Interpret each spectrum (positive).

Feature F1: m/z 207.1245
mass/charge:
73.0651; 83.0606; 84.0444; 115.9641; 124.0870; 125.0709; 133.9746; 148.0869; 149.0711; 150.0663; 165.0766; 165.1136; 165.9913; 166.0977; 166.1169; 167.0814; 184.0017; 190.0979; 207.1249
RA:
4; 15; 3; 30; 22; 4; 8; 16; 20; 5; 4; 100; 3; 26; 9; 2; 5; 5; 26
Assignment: Fragment formulas: 166.0977 C8H12N3O+, 165.1136 C8H13N4+. Ion formula C10H15N4O+; adduct and structure open. Observed at 6.4 min.

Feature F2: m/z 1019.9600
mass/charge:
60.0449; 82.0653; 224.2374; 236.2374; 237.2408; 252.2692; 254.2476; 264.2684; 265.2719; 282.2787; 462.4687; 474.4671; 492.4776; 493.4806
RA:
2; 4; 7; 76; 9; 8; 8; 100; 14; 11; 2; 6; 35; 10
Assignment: No confident match or formula. Observed at 6.4 min.

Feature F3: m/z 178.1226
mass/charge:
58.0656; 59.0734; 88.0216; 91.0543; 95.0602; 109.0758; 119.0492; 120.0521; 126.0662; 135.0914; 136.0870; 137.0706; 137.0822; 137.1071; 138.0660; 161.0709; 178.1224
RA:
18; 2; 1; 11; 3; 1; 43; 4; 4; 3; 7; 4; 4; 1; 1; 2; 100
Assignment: Fragment formulas: 119.0492 C8H7O+, 91.0543 C7H7+, 58.0656 C3H8N+. Ion formula C11H16NO+; adduct and structure open. Observed at 6.5 min.
Chance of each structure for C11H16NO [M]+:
(2-formylphenyl)methyl-trimethylazanium, C[N+](C)(C)Cc1ccccc1C=O (0.08)
(3-formylphenyl)methyl-trimethylazanium, C[N+](C)(C)Cc1cccc(C=O)c1 (0.05)
other (0.87)

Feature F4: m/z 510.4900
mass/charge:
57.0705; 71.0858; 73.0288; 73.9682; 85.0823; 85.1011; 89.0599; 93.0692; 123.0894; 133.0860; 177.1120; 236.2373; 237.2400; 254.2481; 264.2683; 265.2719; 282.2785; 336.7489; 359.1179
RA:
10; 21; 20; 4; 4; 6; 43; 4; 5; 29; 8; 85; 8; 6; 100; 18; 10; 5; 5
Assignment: Cer 32:1;O2, C32H63NO3, [M+H]+; ceramide by its class-specific fragments. Observed at 6.5 min.

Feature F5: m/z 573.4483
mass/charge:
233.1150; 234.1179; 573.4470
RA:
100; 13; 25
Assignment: Not annotated. Observed at 6.6 min.

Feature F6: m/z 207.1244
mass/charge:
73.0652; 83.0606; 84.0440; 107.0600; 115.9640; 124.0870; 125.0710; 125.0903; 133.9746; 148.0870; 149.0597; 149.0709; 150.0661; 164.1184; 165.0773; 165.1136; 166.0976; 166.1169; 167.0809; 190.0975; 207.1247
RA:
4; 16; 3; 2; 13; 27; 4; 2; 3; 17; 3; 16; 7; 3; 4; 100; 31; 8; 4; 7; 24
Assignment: Main product ions: 166.0976 C8H12N3O+, 165.1136 C8H13N4+, 124.0870 C6H10N3+. Ion formula C10H15N4O+; adduct and structure open. Observed at 6.6 min.

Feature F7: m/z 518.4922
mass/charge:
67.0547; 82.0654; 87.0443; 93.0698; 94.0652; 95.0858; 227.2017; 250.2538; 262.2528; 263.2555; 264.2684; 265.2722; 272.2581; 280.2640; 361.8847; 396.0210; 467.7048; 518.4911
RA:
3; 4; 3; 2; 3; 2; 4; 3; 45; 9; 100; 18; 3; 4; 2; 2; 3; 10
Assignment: Peaks explained: 264.2684 C18H34N+, 262.2528 C18H32N+, 82.0654 C5H8N+. Level 3: Cer 34:2;O2 | C34H65NO3 | [M+H-H2O]+. Sum composition; the individual chains are not resolved. Observed at 6.6 min.

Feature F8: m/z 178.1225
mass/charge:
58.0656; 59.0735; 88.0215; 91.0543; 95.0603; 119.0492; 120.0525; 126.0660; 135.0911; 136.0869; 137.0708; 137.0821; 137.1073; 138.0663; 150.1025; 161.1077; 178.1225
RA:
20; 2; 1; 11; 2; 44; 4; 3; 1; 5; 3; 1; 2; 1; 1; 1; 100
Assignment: Peaks explained: 119.0492 C8H7O+, 91.0543 C7H7+, 58.0656 C3H8N+. Ion formula C11H16NO+; adduct and structure open. Observed at 6.7 min.
Chance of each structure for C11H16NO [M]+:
(2-formylphenyl)methyl-trimethylazanium, C[N+](C)(C)Cc1ccccc1C=O (0.08)
(3-formylphenyl)methyl-trimethylazanium, C[N+](C)(C)Cc1cccc(C=O)c1 (0.05)
other (0.87)

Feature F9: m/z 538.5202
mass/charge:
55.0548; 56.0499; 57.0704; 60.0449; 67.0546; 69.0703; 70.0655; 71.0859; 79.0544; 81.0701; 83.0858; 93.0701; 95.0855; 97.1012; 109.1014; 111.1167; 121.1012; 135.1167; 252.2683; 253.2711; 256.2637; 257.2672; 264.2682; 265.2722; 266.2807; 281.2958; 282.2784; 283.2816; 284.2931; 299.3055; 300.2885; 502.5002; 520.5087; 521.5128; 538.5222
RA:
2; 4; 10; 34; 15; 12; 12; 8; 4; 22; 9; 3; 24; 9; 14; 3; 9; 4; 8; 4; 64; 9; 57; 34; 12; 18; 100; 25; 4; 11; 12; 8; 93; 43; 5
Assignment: Lipid: Cer 18:1;O2/16:0 (C34H67NO3, [M+H]+). Double-bond positions are not determined. Observed at 6.7 min.

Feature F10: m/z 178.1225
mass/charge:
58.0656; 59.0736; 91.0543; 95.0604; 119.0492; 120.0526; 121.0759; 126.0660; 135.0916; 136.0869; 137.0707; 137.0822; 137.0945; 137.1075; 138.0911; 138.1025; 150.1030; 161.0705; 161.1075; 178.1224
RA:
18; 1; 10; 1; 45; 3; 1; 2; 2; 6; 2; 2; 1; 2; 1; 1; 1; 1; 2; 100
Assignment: Ion formula C11H16NO+; adduct and structure open. Observed at 6.8 min.
Chance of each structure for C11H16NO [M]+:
(2-formylphenyl)methyl-trimethylazanium, C[N+](C)(C)Cc1ccccc1C=O (0.08)
(3-formylphenyl)methyl-trimethylazanium, C[N+](C)(C)Cc1cccc(C=O)c1 (0.05)
other (0.87)

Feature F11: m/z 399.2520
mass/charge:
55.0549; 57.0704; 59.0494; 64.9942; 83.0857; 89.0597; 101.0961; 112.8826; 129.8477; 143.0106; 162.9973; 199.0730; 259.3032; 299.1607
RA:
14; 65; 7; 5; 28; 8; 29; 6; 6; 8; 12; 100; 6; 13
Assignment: [M+H]+ of C18H39O7P: Tri(butoxyethyl)phosphate, CCCCOCCOP(=O)(OCCOCCCC)OCCOCCCC. Class: Organic phosphoric acids and derivatives. Observed at 6.8 min.
Chance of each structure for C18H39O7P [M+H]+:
Tri(butoxyethyl)phosphate, CCCCOCCOP(=O)(OCCOCCCC)OCCOCCCC (0.95)
other (0.05)

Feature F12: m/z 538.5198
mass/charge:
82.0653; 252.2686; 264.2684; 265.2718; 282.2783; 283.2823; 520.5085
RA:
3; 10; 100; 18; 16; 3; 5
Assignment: Fragments: 520.5085 C34H66NO2+, 282.2783 C18H36NO+, 264.2684 C18H34N+, 252.2686 C17H34N+. Head-group and chain ions give ceramide: Cer 18:1;O2/16:0, C34H67NO3, [M+H]+. Observed at 6.9 min.

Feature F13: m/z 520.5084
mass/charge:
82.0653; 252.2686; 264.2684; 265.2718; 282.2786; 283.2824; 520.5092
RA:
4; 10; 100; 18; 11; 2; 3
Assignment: Peaks explained: 282.2786 C18H36NO+, 264.2684 C18H34N+. Ion formula C34H66NO2+; adduct and structure open. Class: Sphingolipids. Observed at 6.9 min.

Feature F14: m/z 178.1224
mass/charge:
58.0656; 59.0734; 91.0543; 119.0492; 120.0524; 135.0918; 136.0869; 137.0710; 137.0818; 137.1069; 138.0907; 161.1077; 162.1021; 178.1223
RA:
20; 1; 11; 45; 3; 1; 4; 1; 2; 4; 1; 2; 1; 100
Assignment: Assigned ions: 119.0492 C8H7O+, 58.0656 C3H8N+. Ion formula C11H16NO+; adduct and structure open. Observed at 7.0 min.
Chance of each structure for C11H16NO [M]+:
(2-formylphenyl)methyl-trimethylazanium, C[N+](C)(C)Cc1ccccc1C=O (0.08)
(3-formylphenyl)methyl-trimethylazanium, C[N+](C)(C)Cc1cccc(C=O)c1 (0.05)
other (0.87)

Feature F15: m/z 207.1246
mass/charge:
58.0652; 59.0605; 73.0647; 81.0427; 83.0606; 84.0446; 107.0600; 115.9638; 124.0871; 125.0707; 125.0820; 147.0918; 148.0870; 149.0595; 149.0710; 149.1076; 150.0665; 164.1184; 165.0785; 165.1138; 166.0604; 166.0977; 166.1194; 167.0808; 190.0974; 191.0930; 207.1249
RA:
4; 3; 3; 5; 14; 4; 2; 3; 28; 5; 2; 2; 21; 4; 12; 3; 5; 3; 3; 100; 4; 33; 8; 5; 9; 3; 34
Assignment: Assigned ions: 166.0977 C8H12N3O+, 165.1138 C8H13N4+, 124.0871 C6H10N3+. Ion formula C10H15N4O+; adduct and structure open. Observed at 7.1 min.

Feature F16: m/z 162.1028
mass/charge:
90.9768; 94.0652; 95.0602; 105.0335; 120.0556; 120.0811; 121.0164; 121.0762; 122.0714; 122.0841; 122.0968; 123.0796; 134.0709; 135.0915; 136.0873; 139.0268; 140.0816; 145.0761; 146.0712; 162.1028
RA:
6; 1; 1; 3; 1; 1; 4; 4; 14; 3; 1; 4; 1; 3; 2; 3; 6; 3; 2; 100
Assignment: Main product ions: 146.0712 C8H8N3+, 145.0761 C9H9N2+, 136.0873 C7H10N3+, 135.0915 C8H11N2+, 122.0714 C6H8N3+, 121.0762 C7H9N2+. Ion formula C9H12N3+; adduct and structure open. Observed at 7.1 min.

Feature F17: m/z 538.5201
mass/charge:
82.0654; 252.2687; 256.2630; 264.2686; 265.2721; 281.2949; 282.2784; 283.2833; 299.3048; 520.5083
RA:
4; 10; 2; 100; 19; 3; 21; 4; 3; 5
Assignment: Fragments: 282.2784 C18H36NO+, 264.2686 C18H34N+, 252.2687 C17H34N+. Lipid: Cer 18:1;O2/16:0 (C34H67NO3, [M+H]+). Double-bond positions are not determined. Observed at 7.2 min.

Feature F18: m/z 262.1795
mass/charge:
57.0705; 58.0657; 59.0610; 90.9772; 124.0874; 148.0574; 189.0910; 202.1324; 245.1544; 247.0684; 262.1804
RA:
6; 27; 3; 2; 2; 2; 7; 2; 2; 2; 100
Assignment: Assigned ions: 189.0910 C12H13O2+, 58.0657 C3H8N+. Ion formula C16H24NO2+; adduct and structure open. Observed at 7.2 min.

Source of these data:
Organism: Homo sapiens
Acquired on: Q Exactive
Study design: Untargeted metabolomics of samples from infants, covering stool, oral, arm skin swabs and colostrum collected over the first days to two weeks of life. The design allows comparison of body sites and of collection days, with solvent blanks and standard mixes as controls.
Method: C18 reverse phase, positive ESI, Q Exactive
Extract: ethanol-water (9:1)
Material: feces
Tags: SEED, untargeted metabolomics, fecal
